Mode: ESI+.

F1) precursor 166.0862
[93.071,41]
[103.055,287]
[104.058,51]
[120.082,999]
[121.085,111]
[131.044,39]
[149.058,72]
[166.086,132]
C9H11NO2, seen as [M+H]+. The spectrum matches Phenylalanine, NC(Cc1ccccc1)C(=O)O (MSI level 2). Retention 0.7 min.
Peak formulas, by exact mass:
- 166.086: C9H12NO2+ (precursor)
- 120.082: C8H10N+ (loss of CH2O2)
- 103.055: C8H7+ (loss of CH5NO2)
- 93.071: C7H9+ (loss of C2H3NO2)

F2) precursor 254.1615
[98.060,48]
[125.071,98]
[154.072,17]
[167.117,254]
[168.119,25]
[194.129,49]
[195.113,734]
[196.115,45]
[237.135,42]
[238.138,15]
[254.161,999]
Composition C11H20N5O2+; not identified further. Confidence 1.00. Retention 0.9 min.
Peak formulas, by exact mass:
- 254.161: C11H20N5O2+ (precursor)
- 237.135: C11H17N4O2+ (loss of NH3)
- 195.113: C10H15N2O2+ (loss of CH5N3)
- 194.129: C10H16N3O+ (loss of CH4N2O)
- 167.117: C9H15N2O+ (loss of C2H5N3O)
- 125.071: C6H9N2O+
- 98.060: C5H8NO+

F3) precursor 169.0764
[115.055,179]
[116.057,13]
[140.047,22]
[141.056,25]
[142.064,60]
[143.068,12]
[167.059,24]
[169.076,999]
Likely formula C11H8N2 ([M+H]+, ion C11H9N2+). Confidence 0.91. Retention 3.6 min.
Peak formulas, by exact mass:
- 169.076: C11H9N2+ (precursor)
- 142.064: C10H8N+ (loss of HCN)
- 115.055: C9H7+ (loss of C2H2N2)

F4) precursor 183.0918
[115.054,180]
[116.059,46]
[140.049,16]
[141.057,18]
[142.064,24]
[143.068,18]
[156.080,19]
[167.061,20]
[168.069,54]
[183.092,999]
Harman, Cc1nccc2c1[nH]c1ccccc12; C12H10N2, [M+H]+. No standard was run. Likely class: Harmala alkaloids. Confidence 0.92. Retention 3.7 min.
Peak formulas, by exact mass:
- 183.092: C12H11N2+ (precursor)
- 167.061: C11H7N2+ (loss of CH4)
- 156.080: C11H10N+ (loss of HCN)
- 142.064: C10H8N+ (loss of C2H3N)
- 140.049: C10H6N+ (loss of C2H5N)
- 115.054: C9H7+ (loss of C3H4N2)
Ranked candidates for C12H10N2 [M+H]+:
- Harman, Cc1nccc2c1[nH]c1ccccc12 (92%)
- not listed (8%)

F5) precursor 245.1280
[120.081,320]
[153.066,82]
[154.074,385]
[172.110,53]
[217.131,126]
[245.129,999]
Likely formula C14H16N2O2 ([M+H]+, ion C14H17N2O2+). Confidence 0.97. Retention 3.9 min.
Peak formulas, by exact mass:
- 245.129: C14H17N2O2+ (precursor)
- 153.066: C7H9N2O2+ (loss of C7H8)
- 120.081: C8H10N+
Ranked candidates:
- cyclo(L-Phe-D-Pro), O=C1NC(Cc2ccccc2)C(=O)N2CCCC12 as [M+H]+ (44%)
- Prolylyphenylalanine, O=C(O)C(Cc1ccccc1)NC(=O)C1CCCN1 as [M+H-H2O]+ (3%)
- not listed (53%)

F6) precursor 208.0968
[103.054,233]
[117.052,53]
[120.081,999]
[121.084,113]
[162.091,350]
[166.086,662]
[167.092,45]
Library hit: N-acetylphenylalanine; C11H13NO3; [M+H]+; CC(=O)NC(Cc1ccccc1)C(=O)O. Retention 3.9 min.
Peak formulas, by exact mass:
- 166.086: C9H12NO2+ (loss of C2H2O)
- 162.091: C10H12NO+ (loss of CH2O2)
- 120.081: C8H10N+ phenylalanine immonium
- 103.054: C8H7+

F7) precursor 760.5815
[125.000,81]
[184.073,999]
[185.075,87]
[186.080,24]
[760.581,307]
PC 34:1, C42H82NO8P, [M+H]+; phosphatidylcholine by its class-specific fragments. Retention 9.9 min.
Peak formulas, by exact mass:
- 760.581: C42H83NO8P+ (precursor)
- 184.073: C5H15NO4P+
- 125.000: C2H6O4P+

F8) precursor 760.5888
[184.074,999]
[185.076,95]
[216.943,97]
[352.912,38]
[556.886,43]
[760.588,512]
[M+H]+ of PC 34:1, C42H82NO8P (rule-based lipid annotation). Sum composition; the individual chains are not resolved. Retention 11.6 min.

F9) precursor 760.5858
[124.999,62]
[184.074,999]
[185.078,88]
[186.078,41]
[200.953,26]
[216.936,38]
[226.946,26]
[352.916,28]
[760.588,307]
Level 3: PC 34:1 | C42H82NO8P | [M+H]+. Retention 11.6 min.
Peak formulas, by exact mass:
- 760.588: C42H83NO8P+ (precursor)
- 124.999: C2H6O4P+

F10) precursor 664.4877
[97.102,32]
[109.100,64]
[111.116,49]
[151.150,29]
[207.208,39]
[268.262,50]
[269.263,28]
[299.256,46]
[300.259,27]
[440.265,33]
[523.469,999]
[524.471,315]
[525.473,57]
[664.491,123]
[M+H]+ of PE 30:0, C35H70NO8P (rule-based lipid annotation). Retention 13.1 min.
Peak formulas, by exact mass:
- 664.491: C35H71NO8P+ (precursor)
- 523.469: C33H63O4+
- 299.256: C18H35O3+
- 268.262: C17H34NO+
- 111.116: C8H15+

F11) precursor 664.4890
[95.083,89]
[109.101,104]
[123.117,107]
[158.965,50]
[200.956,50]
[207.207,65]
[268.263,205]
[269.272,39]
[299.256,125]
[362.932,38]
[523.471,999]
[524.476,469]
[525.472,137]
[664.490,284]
Lipid: PE 30:0 (C35H70NO8P, [M+H]+). Sum composition; the individual chains are not resolved. Retention 13.6 min.
Peak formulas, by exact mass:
- 664.490: C35H71NO8P+ (precursor)
- 523.471: C33H63O4+
- 299.256: C18H35O3+
- 268.263: C17H34NO+
- 123.117: C9H15+
- 109.101: C8H13+

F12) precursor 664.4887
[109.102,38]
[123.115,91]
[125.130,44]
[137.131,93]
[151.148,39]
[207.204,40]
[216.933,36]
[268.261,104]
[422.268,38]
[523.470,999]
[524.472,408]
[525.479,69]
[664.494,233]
PE 30:0, C35H70NO8P, [M+H]+; phosphatidylethanolamine by its class-specific fragments. Retention 14.2 min.
Peak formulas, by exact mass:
- 664.494: C35H71NO8P+ (precursor)
- 523.470: C33H63O4+
- 268.261: C17H34NO+
- 137.131: C10H17+

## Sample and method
Listed for the study as a whole: Pseudomonas, Stenotrophomonas, Achromobacter
Acquired on: maXis
Run details: material: bacterial culture; health: cystic fibrosis lung isolate
Dataset: MicrobialIsolates CFlungs
